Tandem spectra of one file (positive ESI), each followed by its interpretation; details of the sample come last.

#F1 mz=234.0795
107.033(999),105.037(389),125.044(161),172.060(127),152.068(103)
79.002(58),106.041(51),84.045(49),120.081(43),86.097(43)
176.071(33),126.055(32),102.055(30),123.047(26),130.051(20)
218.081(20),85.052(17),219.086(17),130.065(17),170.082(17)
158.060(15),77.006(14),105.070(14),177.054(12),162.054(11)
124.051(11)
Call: Not annotated. Retention 353 s.

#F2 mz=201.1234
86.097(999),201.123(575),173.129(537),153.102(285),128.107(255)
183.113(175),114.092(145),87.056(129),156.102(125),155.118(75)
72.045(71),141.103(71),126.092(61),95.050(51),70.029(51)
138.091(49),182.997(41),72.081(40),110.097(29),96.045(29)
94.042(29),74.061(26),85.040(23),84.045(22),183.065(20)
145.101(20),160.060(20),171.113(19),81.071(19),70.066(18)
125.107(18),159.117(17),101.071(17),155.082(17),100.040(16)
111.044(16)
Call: Fragment formulas: 173.129 C8H17N2O2+, 153.102 C8H13N2O+, 128.107 C7H14NO+, 86.097 C5H12N+. Ion formula C9H17N2O3+; adduct and structure open. Class: Carboxylic acids and derivatives. Retention 356 s.

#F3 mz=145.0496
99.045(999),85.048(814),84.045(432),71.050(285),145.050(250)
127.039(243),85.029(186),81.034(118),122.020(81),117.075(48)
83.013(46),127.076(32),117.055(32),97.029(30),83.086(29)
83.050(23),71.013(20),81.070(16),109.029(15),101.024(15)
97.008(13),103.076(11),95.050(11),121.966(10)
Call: Fragments: 127.039 C6H7O3+, 99.045 C5H7O2+, 85.029 C4H5O2+, 83.013 C4H3O2+, 81.034 C5H5O+, 71.050 C4H7O+. Ion formula C6H9O4+; adduct and structure open. Retention 367 s.

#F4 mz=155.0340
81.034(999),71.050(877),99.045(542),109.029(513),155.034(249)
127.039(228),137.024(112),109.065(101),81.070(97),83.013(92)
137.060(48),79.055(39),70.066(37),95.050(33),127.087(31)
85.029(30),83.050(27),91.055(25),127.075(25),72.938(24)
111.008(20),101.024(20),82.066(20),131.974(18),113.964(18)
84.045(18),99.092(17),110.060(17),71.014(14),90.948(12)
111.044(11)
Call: The precursor loses H2O (water) to 137.024, CO (carbon monoxide) to 127.039, CH2O2 (formic acid (or H2O + CO)) to 109.029. Putatively patulin (C7H6O4, [M+H]+): O=C1C=C2C(=CCOC2O)O1. (Organoheterocyclic compounds > Pyrans). Retention 369 s.

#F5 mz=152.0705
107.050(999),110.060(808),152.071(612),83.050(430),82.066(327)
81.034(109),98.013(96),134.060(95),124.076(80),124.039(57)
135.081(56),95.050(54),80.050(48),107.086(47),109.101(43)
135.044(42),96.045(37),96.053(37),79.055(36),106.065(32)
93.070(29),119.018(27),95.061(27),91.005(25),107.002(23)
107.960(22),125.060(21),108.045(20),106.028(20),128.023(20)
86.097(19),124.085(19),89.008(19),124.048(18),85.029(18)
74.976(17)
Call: Main product ions: 110.060 C6H8NO+, 107.050 C7H7O+, 83.050 C5H7O+, 82.066 C5H8N+. Ion formula C8H10NO2+; adduct and structure open. Retention 372 s.

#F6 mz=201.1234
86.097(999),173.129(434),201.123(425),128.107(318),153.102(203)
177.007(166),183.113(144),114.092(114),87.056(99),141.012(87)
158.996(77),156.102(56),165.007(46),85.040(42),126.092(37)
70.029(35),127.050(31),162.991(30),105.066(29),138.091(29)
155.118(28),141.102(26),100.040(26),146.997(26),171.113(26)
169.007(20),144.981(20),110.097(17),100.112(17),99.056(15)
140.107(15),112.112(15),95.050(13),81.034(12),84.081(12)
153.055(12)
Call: Main product ions: 183.113 C9H15N2O2+, 173.129 C8H17N2O2+, 153.102 C8H13N2O+, 128.107 C7H14NO+, 114.092 C6H12NO+, 86.097 C5H12N+. Ion formula C9H17N2O3+; adduct and structure open. Class: Carboxylic acids and derivatives. Retention 380 s.

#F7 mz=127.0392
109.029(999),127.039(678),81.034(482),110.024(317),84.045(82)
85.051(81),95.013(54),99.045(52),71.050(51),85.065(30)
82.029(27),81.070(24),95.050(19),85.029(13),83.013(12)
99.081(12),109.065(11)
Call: Assigned ions: 109.029 C6H5O2+, 99.045 C5H7O2+, 95.013 C5H3O2+, 81.034 C5H5O+, 71.050 C4H7O+. Ion formula C6H7O3+; adduct and structure open. Retention 381 s.

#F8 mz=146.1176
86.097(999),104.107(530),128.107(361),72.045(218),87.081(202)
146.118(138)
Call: Main product ions: 104.107 C5H14NO+, 86.097 C5H12N+. Ion formula C7H16NO2+; adduct and structure open. Retention 382 s.

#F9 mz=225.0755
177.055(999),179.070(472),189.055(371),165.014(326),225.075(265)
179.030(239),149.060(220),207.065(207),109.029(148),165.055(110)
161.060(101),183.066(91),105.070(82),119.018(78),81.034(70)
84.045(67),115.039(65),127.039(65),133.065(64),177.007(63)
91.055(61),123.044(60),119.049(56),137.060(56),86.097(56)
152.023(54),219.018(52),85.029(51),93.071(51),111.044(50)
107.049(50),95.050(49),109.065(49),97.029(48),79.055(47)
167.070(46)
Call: Assigned ions: 207.065 C11H11O4+, 189.055 C11H9O3+, 179.070 C10H11O3+, 177.055 C10H9O3+, 149.060 C9H9O2+, 109.029 C6H5O2+. Ion formula C11H13O5+; adduct and structure open. Retention 384 s.

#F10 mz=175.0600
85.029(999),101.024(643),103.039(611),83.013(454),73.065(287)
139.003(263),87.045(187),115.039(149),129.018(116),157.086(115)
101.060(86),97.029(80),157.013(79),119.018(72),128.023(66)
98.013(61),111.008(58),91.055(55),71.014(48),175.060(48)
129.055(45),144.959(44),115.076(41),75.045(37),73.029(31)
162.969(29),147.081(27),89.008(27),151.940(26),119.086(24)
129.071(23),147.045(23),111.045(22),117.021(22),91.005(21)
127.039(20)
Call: Ion formula C7H11O5+; adduct and structure open. Retention 389 s.

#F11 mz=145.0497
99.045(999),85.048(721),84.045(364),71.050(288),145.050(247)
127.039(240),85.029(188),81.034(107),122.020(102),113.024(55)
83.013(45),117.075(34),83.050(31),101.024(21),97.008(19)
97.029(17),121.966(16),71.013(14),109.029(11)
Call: Main product ions: 127.039 C6H7O3+, 99.045 C5H7O2+, 85.029 C4H5O2+, 71.050 C4H7O+. Ion formula C6H9O4+; adduct and structure open. Retention 392 s.

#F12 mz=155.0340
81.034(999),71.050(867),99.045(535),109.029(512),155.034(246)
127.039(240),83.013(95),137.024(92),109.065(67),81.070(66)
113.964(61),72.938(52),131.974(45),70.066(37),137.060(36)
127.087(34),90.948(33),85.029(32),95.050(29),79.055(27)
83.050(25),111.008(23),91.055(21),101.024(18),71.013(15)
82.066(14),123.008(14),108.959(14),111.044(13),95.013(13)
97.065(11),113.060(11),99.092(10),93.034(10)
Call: The precursor loses CO (carbon monoxide) to 127.039, CH2O2 (formic acid (or H2O + CO)) to 109.029. patulin, C7H6O4, [M+H]+, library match (level 2). SMILES O=C1C=C2C(=CCOC2O)O1. (Organoheterocyclic compounds / Pyrans). Retention 393 s.

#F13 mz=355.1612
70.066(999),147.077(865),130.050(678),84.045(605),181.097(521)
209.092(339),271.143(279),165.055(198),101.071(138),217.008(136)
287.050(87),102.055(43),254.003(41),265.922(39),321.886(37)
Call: Fragments: 209.092 C10H13N2O3+, 181.097 C9H13N2O2+, 147.077 C5H11N2O3+, 130.050 C5H8NO3+, 84.045 C4H6NO+, 70.066 C4H8N+. Ion C15H23N4O6+, likely [M+H]+ of C15H22N4O6; structure open. Retention 401 s.
Possible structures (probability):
- Glu-Pro-Gln, NC(=O)CCC(NC(=O)C1CCCN1C(=O)C(N)CCC(=O)O)C(=O)O as [M+H-H2O]+, p=19%
- NC(=O)CCC(NC(=O)C1CCCN1C(=O)C1CCC(=O)N1)C(=O)O as [M+H]+ (in silico), p=15%
- not listed, p=66%

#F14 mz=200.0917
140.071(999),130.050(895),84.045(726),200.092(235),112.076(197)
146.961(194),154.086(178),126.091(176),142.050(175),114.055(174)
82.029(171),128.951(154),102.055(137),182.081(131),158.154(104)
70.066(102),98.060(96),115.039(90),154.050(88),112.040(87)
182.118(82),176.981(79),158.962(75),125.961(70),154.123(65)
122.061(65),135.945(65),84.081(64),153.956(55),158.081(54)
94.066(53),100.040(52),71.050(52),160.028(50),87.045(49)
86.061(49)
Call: Main product ions: 154.086 C8H12NO2+, 140.071 C7H10NO2+, 130.050 C5H8NO3+, 126.091 C7H12NO+, 112.076 C6H10NO+, 84.045 C4H6NO+. Ion formula C9H14NO4+; adduct and structure open. Class: Carboxylic acids and derivatives. Retention 402 s.

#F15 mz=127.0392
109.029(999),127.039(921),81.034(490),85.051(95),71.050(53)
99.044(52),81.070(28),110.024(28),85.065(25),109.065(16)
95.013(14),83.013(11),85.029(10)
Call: Peaks explained: 109.029 C6H5O2+, 99.044 C5H7O2+, 81.034 C5H5O+, 71.050 C4H7O+. Ion formula C6H7O3+; adduct and structure open. Retention 405 s.

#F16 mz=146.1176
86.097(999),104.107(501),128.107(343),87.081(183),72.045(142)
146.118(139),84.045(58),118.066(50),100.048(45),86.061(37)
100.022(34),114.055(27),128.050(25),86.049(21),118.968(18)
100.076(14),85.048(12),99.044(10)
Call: Peaks explained: 128.107 C7H14NO+, 104.107 C5H14NO+, 87.081 C5H11O+, 86.097 C5H12N+, 84.045 C4H6NO+, 72.045 C3H6NO+. Ion formula C7H16NO2+; adduct and structure open. Retention 406 s.

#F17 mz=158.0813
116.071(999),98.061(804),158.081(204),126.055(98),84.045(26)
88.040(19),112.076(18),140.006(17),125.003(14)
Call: Assigned ions: 126.055 C6H8NO2+, 116.071 C5H10NO2+, 98.061 C5H8NO+. Ion formula C7H12NO3+; adduct and structure open. Retention 417 s.
Possible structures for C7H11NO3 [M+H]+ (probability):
- N-acetylproline, CC(=O)N1CCCC1C(=O)O, p=8%
- 1-acetylpyrrolidine-3-carboxylic acid, CC(=O)N1CCC(C(=O)O)C1, p=5%
- not listed, p=87%

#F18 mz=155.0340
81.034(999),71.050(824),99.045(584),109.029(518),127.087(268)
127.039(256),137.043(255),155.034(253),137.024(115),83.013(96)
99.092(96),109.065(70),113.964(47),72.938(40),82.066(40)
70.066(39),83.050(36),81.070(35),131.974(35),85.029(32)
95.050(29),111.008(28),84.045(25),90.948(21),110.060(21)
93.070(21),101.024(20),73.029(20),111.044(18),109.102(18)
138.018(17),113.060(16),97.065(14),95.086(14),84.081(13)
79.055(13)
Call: Fragments: 81.034 C5H5O+, 71.050 C4H7O+. Tentative: patulin (C7H6O4, [M+H]+), O=C1C=C2C(=CCOC2O)O1, or a close isomer. Belongs to Organoheterocyclic compounds / Pyrans. Retention 417 s.

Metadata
Organism listed for the study: Streptomyces
Instrument: Q Exactive
This injection: extract: methanol; genotype: wild type
Title: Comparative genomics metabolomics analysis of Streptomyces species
Tags: Clavulanic acid, Streptomyces, Microbial metabolomics
Repository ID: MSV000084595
